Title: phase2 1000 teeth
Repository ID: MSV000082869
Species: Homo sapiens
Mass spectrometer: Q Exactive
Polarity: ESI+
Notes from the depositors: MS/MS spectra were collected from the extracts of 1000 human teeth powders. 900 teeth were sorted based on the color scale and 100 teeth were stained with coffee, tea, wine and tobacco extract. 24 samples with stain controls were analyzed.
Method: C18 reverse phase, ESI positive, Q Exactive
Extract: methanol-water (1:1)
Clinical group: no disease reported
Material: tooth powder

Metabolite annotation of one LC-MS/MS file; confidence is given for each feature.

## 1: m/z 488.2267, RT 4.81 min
135.080 23
143.070 197 C7H11O3+
145.065 34
145.101 39
155.085 20
173.096 251 C12H13O+
235.096 999 C13H15O4+
Result: C26H34NO8+; most likely C26H30O8 as [M+NH4]+. No structure assigned. (p = 0.98).
Ranked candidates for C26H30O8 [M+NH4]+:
C=C(C)C(=O)OCC(O)COc1ccc(C(C)(C)c2ccc(OCC3COC(=O)O3)cc2)cc1 (in silico), p=22%
other, p=78%

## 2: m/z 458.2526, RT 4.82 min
113.060 123 C6H9O2+
123.080 165 C8H11O+
135.080 276 C9H11O+
143.070 999 C7H11O3+
146.063 232
157.086 82 C8H13O3+
159.117 357 C12H15+
173.096 246 C12H13O+
187.112 520 C13H15O+
191.107 259 C12H15O2+
205.122 449 C13H17O2+
213.111 83 C11H17O4+
319.169 126
395.222 189 C25H31O4+ (CH5NO2 lost)
Result: C26H36NO6+; most likely C26H32O6 as [M+NH4]+. No structure assigned. Likely class: Benzene and substituted derivatives. (p = 0.97)

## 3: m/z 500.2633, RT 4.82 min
87.044 25
95.049 38
113.059 44 C6H9O2+
135.080 181 C9H11O+
143.070 999 C7H11O3+
171.080 190 C12H11O+
173.096 153 C12H13O+
191.106 49 C12H15O2+
229.122 352 C15H17O2+
247.132 114 C15H19O3+
259.132 29
277.143 165 C16H21O4+
Result: C28H38NO7+; most likely C28H34O7 as [M+NH4]+. No structure assigned. (p = 0.99)

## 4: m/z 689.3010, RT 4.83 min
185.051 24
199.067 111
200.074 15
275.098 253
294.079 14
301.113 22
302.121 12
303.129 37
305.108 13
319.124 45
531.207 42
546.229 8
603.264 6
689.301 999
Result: No annotation.

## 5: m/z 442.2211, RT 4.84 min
143.070 159 C7H11O3+
179.070 41 C10H11O3+
189.091 999 C12H13O2+
321.148 101 C21H21O3+ (C4H11NO3 lost)
407.185 64 C25H27O5+ (H2O + NH3 lost)
Result: Composition C25H32NO6+; not identified further. Likely class: Benzene and substituted derivatives. (p = 0.99)

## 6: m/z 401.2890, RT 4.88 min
81.070 273 C6H9+
93.070 192 C7H9+
95.085 262 C7H11+
97.065 210 C6H9O+
109.101 289 C8H13+
121.101 486 C9H13+
125.060 258 C7H9O2+
139.112 276 C9H15O+
143.070 195 C7H11O3+
149.132 161 C11H17+
157.086 999 C8H13O3+
157.122 197 C9H17O2+
177.127 179 C12H17O+
197.117 575 C11H17O3+
Result: C22H41O6+; most likely C22H40O6 as [M+H]+. No structure assigned. (p = 0.83)

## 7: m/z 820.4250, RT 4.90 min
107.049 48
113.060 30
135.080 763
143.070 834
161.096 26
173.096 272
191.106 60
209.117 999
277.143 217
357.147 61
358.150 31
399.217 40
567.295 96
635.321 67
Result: Not annotated.

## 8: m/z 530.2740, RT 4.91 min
81.070 151 C6H9+
105.070 207 C8H9+
107.049 160 C7H7O+
109.065 151 C7H9O+
119.049 90 C8H7O+
127.075 244 C7H11O2+
133.065 999 C9H9O+
135.080 232 C9H11O+
143.070 79 C7H11O3+
161.096 93 C11H13O+
173.096 284 C12H13O+
211.096 866 C11H15O4+
305.137 88 C17H21O5+
495.237 335 C29H35O7+ (H2O + NH3 lost)
Result: C29H40NO8+; most likely C29H36O8 as [M+NH4]+. No structure assigned. (p = 0.99)

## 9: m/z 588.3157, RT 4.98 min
99.080 394 C6H11O+
113.060 205 C6H9O2+
127.075 952 C7H11O2+
135.080 125 C9H11O+
143.070 999 C7H11O3+
173.096 417 C12H13O+
179.070 29
191.106 70 C12H15O2+
201.112 65 C10H17O4+
209.117 125 C12H17O3+
259.132 32
277.143 214 C16H21O4+
305.153 35
553.279 107 C32H41O8+ (H2O + NH3 lost)
Result: C32H46NO9+; most likely C32H42O9 as [M+NH4]+. No structure assigned. (p = 0.99)

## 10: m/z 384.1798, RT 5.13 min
105.033 123 C7H5O+
113.060 749 C6H9O2+
149.060 999 C9H9O2+
262.143 56 C15H20NO3+ (C7H6O2 lost)
298.143 27
384.180 92 C22H26NO5+ precursor
Result: Composition C22H26NO5+; not identified further. (p = 0.99)

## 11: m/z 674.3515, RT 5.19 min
81.070 35
83.086 73 C6H11+
107.049 67 C7H7O+
109.065 40 C7H9O+
111.080 28
113.060 924 C6H9O2+
127.075 156 C7H11O2+
135.080 999 C9H11O+
143.070 127 C7H11O3+
173.096 87 C12H13O+
185.117 53 C10H17O3+
267.138 348 C18H19O2+
439.211 113 C26H31O6+
483.237 61 C28H35O7+ (C8H17NO4 lost)
Result: C36H52NO11+; most likely C36H48O11 as [M+NH4]+. No structure assigned. Likely class: Benzene and substituted derivatives. (p = 0.98)

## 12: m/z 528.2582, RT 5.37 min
113.059 210 C6H9O2+
135.080 343 C9H11O+
141.054 290 C7H9O3+
143.070 722 C7H11O3+
171.080 193 C12H11O+
173.096 471 C12H13O+
191.106 144 C12H15O2+
207.101 268 C12H15O3+
211.112 326 C15H15O+
257.117 999 C16H17O3+
273.112 260 C16H17O4+
275.127 157 C16H19O4+
277.142 94 C16H21O4+
321.148 90 C21H21O3+
Result: C29H38NO8+; most likely C29H34O8 as [M+NH4]+. No structure assigned. Likely class: Benzene and substituted derivatives. (p = 0.98)

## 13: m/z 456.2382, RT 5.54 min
87.044 60 C4H7O2+
107.049 44 C7H7O+
135.080 639 C9H11O+
143.070 771 C7H11O3+
161.096 52 C11H13O+
173.096 364 C12H13O+
191.106 28
203.106 999 C13H15O2+
211.096 71 C11H15O4+
264.268 61
267.138 306 C18H19O2+ (C8H15NO4 lost)
335.163 73 C22H23O3+ (C4H11NO3 lost)
353.175 57 C22H25O4+ (C4H9NO2 lost)
421.199 41 C26H29O5+ (H2O + NH3 lost)
Result: C26H34NO6+; most likely C26H30O6 as [M+NH4]+. No structure assigned. (p = 0.99).
Ranked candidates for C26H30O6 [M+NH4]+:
C=C(C)C(=O)OCC(O)COc1ccc(C(C)(C)c2ccc(OC(=O)C(=C)C)cc2)cc1 (in silico), p=13%
C=C(C)C(=O)Oc1ccc(C(C)(C)c2ccc(OCC(CO)OC(=O)C(=C)C)cc2)cc1, p=7%
other, p=80%

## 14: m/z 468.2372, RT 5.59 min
79.054 77 C6H7+
81.070 513 C6H9+
109.065 436 C7H9O+
127.075 999 C7H11O2+
135.080 792 C9H11O+
155.070 136 C8H11O3+
173.081 252 C8H13O4+
203.106 888 C13H15O2+
243.138 57 C16H19O2+
271.132 86 C17H19O3+ (C10H15NO3 lost)
297.148 134 C19H21O3+ (C8H13NO3 lost)
405.206 48 C26H29O4+ (CH5NO2 lost)
433.200 64 C27H29O5+ (H2O + NH3 lost)
447.346 30
Result: C27H34NO6+; most likely C27H30O6 as [M+NH4]+. No structure assigned. (p = 0.98)

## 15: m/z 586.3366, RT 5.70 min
87.044 28
97.101 216 C7H13+
125.096 65 C8H13O+
135.080 74 C9H11O+
143.070 999 C7H11O3+
143.106 630 C8H15O2+
161.096 38
173.096 167 C12H13O+
191.106 322 C12H15O2+
209.117 42 C12H17O3+
277.143 125 C16H21O4+
Result: C33H48NO8+; most likely C33H44O8 as [M+NH4]+. No structure assigned. Likely class: Benzene and substituted derivatives. (p = 0.98)

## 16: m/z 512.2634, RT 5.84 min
135.080 95 C9H11O+
143.070 128 C7H11O3+
173.096 674 C12H13O+
191.106 999 C12H15O2+
211.096 122 C11H15O4+
305.153 32
323.164 78 C21H23O3+ (C8H15NO4 lost)
409.201 107 C25H29O5+ (C4H9NO2 lost)
Result: C29H38NO7+; most likely C29H34O7 as [M+NH4]+. No structure assigned. Likely class: Benzene and substituted derivatives. (p = 0.99)

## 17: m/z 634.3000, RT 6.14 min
87.044 27
105.033 202 C7H5O+
135.080 20
143.070 999 C7H11O3+
173.096 471 C12H13O+
179.070 80 C10H11O3+
191.106 50 C12H15O2+
247.096 164 C14H15O4+
259.132 74 C16H19O3+
277.143 139 C16H21O4+
305.153 63 C21H21O2+
495.237 40 C29H35O7+ (C7H9NO2 lost)
531.237 57 C32H35O7+ (C4H9NO2 lost)
Result: C36H44NO9+; most likely C36H40O9 as [M+NH4]+. No structure assigned. (p = 0.98)

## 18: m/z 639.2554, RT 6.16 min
87.044 24
105.033 69 C7H5O+
135.080 27
143.070 789 C7H11O3+
173.096 389 C12H13O+
179.070 78 C10H11O3+
191.106 30
259.132 32 C16H19O3+
277.143 60 C16H21O4+
305.153 28
339.159 16
639.256 999 C36H40NaO9+ precursor
Result: C36H40NaO9+; most likely C36H40O9 as [M+Na]+. No structure assigned. Another ion of the same compound would help confirm this. (p = 0.92)

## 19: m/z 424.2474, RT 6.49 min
83.086 999 C6H11+
111.080 430 C7H11O+
135.080 613 C9H11O+
203.106 649 C13H15O2+
407.221 738 C26H31O4+ (NH3 lost)
424.242 63
Result: C26H34NO4+; most likely C26H30O4 as [M+NH4]+. No structure assigned. (p = 0.92)

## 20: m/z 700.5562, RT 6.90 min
83.086 41 C6H11+
85.101 146 C6H13+
87.044 84 C4H7O2+
89.060 999 C4H9O2+
97.101 75 C7H13+
117.091 76 C6H13O2+
133.086 570 C6H13O3+
154.078 44
177.112 169 C8H17O4+
276.982 63
313.309 52 C20H41O2+
357.338 23
458.092 342
700.557 45 C36H78NO11+ precursor
Result: C36H78NO11+; most likely C36H74O11 as [M+NH4]+. No structure assigned. Likely class: Organooxygen compounds. (p = 0.95).
Ranked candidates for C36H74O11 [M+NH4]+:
CCCCCCCCCCCCCCCCOCCOCCOCCOCCOCCOCCOCCOCCOCCOCCO, p=50%
other, p=50%

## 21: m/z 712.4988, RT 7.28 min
81.070 273 C6H9+
95.086 283 C7H11+
107.086 510 C8H11+
109.101 343 C8H13+
121.101 308 C9H13+
125.060 370 C7H9O2+
125.096 336 C8H13O+
143.070 999 C7H11O3+
183.102 697 C10H15O3+
323.221 412 C19H31O4+
337.237 528 C20H33O4+
341.232 627 C19H33O5+
355.248 536 C20H35O5+
695.473 898 C39H67O10+ (NH3 lost)
Result: C39H70NO10+; most likely C39H66O10 as [M+NH4]+. No structure assigned. (p = 0.95)

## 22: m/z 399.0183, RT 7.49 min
139.906 25
154.078 337
198.935 45
216.945 85 C2HO12+ (C13H10O lost)
234.956 21
274.965 64
276.981 233 C8H5O11+ (C7H6O2 lost)
294.992 22
355.029 112 C14H11O11+ (CO2 lost)
371.024 999 C14H11O12+ (CO lost)
399.019 608 C15H11O13+ precursor
Result: Formula only (level 4): ion C15H11O13+; adduct uncertain.
